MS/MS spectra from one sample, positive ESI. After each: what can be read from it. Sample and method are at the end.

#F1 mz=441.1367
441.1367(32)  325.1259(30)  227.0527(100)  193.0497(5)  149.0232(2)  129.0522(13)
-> Ion C18H26NaO11+, likely [M+Na]+ of C18H26O11; structure open. RT = 559 s.
Annotated peaks: m/z 129.0522 C4H10NaO3+ | m/z 193.0497 C10H9O4+ | m/z 227.0527 C8H12NaO6+ | m/z 325.1259 C14H22NaO7+ | m/z 441.1367 precursor

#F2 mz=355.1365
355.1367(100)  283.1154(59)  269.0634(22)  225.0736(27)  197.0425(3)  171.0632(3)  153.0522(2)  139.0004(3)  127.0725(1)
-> Ion C15H24NaO8+, likely [M+Na]+ of C15H24O8; structure open. RT = 565 s.
Annotated peaks: m/z 139.0004 C4H4NaO4+ | m/z 171.0632 C6H12NaO4+ | m/z 197.0425 C7H10NaO5+ | m/z 225.0736 C9H14NaO5+ | m/z 269.0634 C10H14NaO7+ loss of C5H10O | m/z 283.1154 C12H20NaO6+ loss of C3H4O2 | m/z 355.1367 precursor

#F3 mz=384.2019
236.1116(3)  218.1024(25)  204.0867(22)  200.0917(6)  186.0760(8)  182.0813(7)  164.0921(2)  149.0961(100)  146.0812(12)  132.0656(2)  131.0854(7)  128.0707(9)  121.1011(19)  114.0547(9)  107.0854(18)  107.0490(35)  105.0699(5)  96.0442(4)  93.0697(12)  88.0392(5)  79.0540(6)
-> The ion is C19H30NO7+. RT = 572 s.
Annotated peaks: m/z 79.0540 C6H7+ | m/z 88.0392 C3H6NO2+ | m/z 93.0697 C7H9+ | m/z 105.0699 C8H9+ | m/z 107.0490 C7H7O+ | m/z 107.0854 C8H11+ | m/z 114.0547 C5H8NO2+ | m/z 121.1011 C9H13+ | m/z 128.0707 C6H10NO2+ | m/z 131.0854 C10H11+ | m/z 146.0812 C6H12NO3+ | m/z 149.0961 C10H13O+ | m/z 182.0813 C9H12NO3+ | m/z 186.0760 C8H12NO4+ | m/z 200.0917 C9H14NO4+ | m/z 204.0867 C8H14NO5+ | m/z 218.1024 C9H16NO5+

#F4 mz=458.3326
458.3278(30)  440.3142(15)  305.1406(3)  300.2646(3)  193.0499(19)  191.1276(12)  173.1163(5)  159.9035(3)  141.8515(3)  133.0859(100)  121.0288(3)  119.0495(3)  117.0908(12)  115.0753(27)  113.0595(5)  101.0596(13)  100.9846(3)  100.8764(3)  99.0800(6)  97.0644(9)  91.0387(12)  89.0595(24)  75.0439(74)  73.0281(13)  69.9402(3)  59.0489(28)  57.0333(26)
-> Ion C21H48NO9+, likely [M+NH4]+ of C21H44O9; structure open. RT = 583 s.
Structure candidates for C21H44O9 [M+NH4]+, most likely first: CC(O)COC(C)COCC(COCC(C)OCC(C)O)OCC(C)OCC(C)O (19%) | CC(CO)OCC(C)OCC(C)OCC(C)OCC(C)OCC(C)OCC(O)CO (11%) | none of these (70%)
Annotated peaks: m/z 57.0333 C3H5O+ | m/z 59.0489 C3H7O+ | m/z 73.0281 C3H5O2+ | m/z 75.0439 C3H7O2+ | m/z 89.0595 C4H9O2+ | m/z 91.0387 C3H7O3+ | m/z 97.0644 C6H9O+ | m/z 99.0800 C6H11O+ | m/z 101.0596 C5H9O2+ | m/z 113.0595 C6H9O2+ | m/z 115.0753 C6H11O2+ | m/z 117.0908 C6H13O2+ | m/z 133.0859 C6H13O3+ | m/z 173.1163 C9H17O3+ | m/z 191.1276 C9H19O4+ | m/z 458.3278 precursor

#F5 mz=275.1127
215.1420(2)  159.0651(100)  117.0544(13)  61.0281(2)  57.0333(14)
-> Tentative composition C12H19O7+. May be an in-source fragment. RT = 584 s.
Annotated peaks: m/z 57.0333 C3H5O+ | m/z 117.0544 C5H9O3+ | m/z 159.0651 C7H11O4+

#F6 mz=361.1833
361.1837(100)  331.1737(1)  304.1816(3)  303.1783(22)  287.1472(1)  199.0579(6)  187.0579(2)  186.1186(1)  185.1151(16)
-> Ion C15H30NaO8+, likely [M+Na]+ of C15H30O8; structure open. RT = 587 s.
Annotated peaks: m/z 185.1151 C8H18NaO3+ | m/z 187.0579 C6H12NaO5+ | m/z 199.0579 C7H12NaO5+ | m/z 303.1783 C13H28NaO6+ loss of C2H2O2 | m/z 361.1837 precursor

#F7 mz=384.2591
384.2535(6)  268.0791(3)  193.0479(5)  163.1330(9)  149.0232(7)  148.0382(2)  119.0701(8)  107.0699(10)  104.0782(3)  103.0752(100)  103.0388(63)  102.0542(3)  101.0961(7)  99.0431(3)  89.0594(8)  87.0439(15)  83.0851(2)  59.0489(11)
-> Ion C17H38NO8+, likely [M+NH4]+ of C17H34O8; structure open. RT = 588 s.
Annotated peaks: m/z 59.0489 C3H7O+ | m/z 87.0439 C4H7O2+ | m/z 89.0594 C4H9O2+ | m/z 101.0961 C6H13O+ | m/z 103.0388 C4H7O3+ | m/z 103.0752 C5H11O2+ | m/z 107.0699 C4H11O3+ | m/z 119.0701 C5H11O3+ | m/z 149.0232 C8H5O3+ | m/z 163.1330 C8H19O3+

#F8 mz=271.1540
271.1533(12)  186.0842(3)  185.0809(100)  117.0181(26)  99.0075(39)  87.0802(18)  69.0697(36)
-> Tentative composition C14H23O5+. RT = 590 s.
Annotated peaks: m/z 69.0697 C5H9+ | m/z 87.0802 C5H11O+ | m/z 99.0075 C4H3O3+ | m/z 117.0181 C4H5O4+ | m/z 185.0809 C9H13O4+ loss of C5H10O | m/z 271.1533 precursor

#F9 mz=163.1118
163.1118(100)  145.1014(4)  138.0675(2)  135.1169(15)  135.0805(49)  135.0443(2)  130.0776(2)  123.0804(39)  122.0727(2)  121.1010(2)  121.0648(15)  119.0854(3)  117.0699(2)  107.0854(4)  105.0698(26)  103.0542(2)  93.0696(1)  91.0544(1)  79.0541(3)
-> The ion is C11H15O+. RT = 597 s.
Annotated peaks: m/z 79.0541 C6H7+ loss of C5H8O | m/z 103.0542 C8H7+ loss of C3H8O | m/z 105.0698 C8H9+ loss of C3H6O | m/z 107.0854 C8H11+ loss of C3H4O | m/z 119.0854 C9H11+ loss of C2H4O | m/z 121.0648 C8H9O+ loss of C3H6 | m/z 121.1010 C9H13+ loss of C2H2O | m/z 123.0804 C8H11O+ loss of C3H4 | m/z 135.0805 C9H11O+ loss of C2H4 | m/z 135.1169 C10H15+ loss of CO | m/z 145.1014 C11H13+ loss of H2O | m/z 163.1118 precursor

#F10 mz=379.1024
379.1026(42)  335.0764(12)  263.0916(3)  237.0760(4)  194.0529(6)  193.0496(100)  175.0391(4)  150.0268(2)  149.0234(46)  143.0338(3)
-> Tentative composition C18H19O9+. RT = 606 s.
Annotated peaks: m/z 149.0234 C8H5O3+ | m/z 193.0496 C10H9O4+ | m/z 237.0760 C12H13O5+ | m/z 335.0764 C16H15O8+ loss of C2H4O | m/z 379.1026 precursor

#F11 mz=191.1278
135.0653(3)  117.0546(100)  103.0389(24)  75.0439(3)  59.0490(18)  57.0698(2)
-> Ion C9H19O4+, likely [M+H]+ of C9H18O4; structure open. RT = 609 s.
Annotated peaks: m/z 59.0490 C3H7O+ | m/z 103.0389 C4H7O3+ loss of C5H12O | m/z 117.0546 C5H9O3+ loss of C4H10O

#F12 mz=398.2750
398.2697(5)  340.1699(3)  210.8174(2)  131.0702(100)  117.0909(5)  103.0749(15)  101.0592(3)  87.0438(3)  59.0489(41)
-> Ion C18H40NO8+, likely [M+NH4]+ of C18H36O8; structure open. RT = 617 s.
Structure candidates for C18H36O8 [M+NH4]+, most likely first: CC(O)COC(C)COC(C)COC(C)COC(C)COC(C)C(=O)O (in silico) (20%) | CC(O)COC(C)COC(C)COC(C)C(=O)OC(C)COC(C)CO (3%) | none of these (77%)
Annotated peaks: m/z 59.0489 C3H7O+ | m/z 103.0749 C5H11O2+ | m/z 117.0909 C6H13O2+ | m/z 131.0702 C6H11O3+

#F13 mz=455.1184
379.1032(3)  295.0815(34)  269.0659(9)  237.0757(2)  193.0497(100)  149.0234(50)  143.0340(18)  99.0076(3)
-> Ion C20H23O12+, likely [M+H]+ of C20H22O12; structure open. RT = 621 s.
Annotated peaks: m/z 143.0340 C6H7O4+ | m/z 149.0234 C8H5O3+ | m/z 193.0497 C10H9O4+ | m/z 269.0659 C12H13O7+ | m/z 295.0815 C14H15O7+

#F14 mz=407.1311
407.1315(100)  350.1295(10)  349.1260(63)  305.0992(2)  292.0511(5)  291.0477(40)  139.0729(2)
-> Ion C18H24NaO9+, likely [M+Na]+ of C18H24O9; structure open. RT = 628 s.
Annotated peaks: m/z 291.0477 C12H12NaO7+ | m/z 349.1260 C16H22NaO7+ loss of C2H2O2 | m/z 407.1315 precursor

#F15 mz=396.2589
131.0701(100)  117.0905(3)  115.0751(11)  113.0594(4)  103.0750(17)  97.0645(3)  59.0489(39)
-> Ion C18H38NO8+, likely [M+NH4]+ of C18H34O8; structure open. RT = 632 s.
Annotated peaks: m/z 59.0489 C3H7O+ | m/z 103.0750 C5H11O2+ | m/z 113.0594 C6H9O2+ | m/z 115.0751 C6H11O2+ | m/z 131.0701 C6H11O3+

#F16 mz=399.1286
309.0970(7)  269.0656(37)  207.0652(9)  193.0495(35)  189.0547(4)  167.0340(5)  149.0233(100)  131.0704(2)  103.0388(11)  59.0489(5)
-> The ion is C18H23O10+. RT = 637 s.
Annotated peaks: m/z 59.0489 C3H7O+ | m/z 103.0388 C4H7O3+ | m/z 149.0233 C8H5O3+ | m/z 167.0340 C8H7O4+ | m/z 189.0547 C11H9O3+ | m/z 193.0495 C10H9O4+ | m/z 207.0652 C11H11O4+ | m/z 269.0656 C12H13O7+ | m/z 309.0970 C15H17O7+ loss of C3H6O3

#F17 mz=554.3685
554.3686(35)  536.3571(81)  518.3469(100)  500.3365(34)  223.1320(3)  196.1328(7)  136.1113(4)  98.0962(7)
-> Tentative composition C30H52NO8+. RT = 645 s.
Annotated peaks: m/z 98.0962 C6H12N+ | m/z 196.1328 C11H18NO2+ | m/z 500.3365 C30H46NO5+ loss of 3 H2O | m/z 518.3469 C30H48NO6+ loss of 2 H2O | m/z 536.3571 C30H50NO7+ loss of H2O | m/z 554.3686 precursor

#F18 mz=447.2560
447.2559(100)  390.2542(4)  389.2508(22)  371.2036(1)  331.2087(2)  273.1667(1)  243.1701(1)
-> Ion C20H40NaO9+, likely [M+Na]+ of C20H40O9; structure open. Likely class: Carboxylic acids and derivatives. RT = 653 s.
Structure candidates for C20H40O9 [M+Na]+, most likely first: CC(O)COC(C)COC(C)COC(C)COC(C)COC(C)COCC(=O)O (in silico) (13%) | CC(CO)OCC(C)OCC(C)OCC(C)OCC(C)OCC(C)OCC(=O)O (in silico) (5%) | O=C(O)COCCCOCCCOCCCOCCCOCCCOCCCO (in silico) (3%) | none of these (79%)
Annotated peaks: m/z 273.1667 C12H26NaO5+ | m/z 331.2087 C15H32NaO6+ | m/z 371.2036 C17H32NaO7+ loss of C3H8O2 | m/z 389.2508 C18H38NaO7+ loss of C2H2O2 | m/z 447.2559 precursor

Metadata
Source given for the study: environmental samples
Instrument: Q Exactive
Preparation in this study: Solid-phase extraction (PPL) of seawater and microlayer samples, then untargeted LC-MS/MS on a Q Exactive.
Sample: setting: seaspray mesocosm; extract: solid-phase extraction (PPL); material: filter
Project: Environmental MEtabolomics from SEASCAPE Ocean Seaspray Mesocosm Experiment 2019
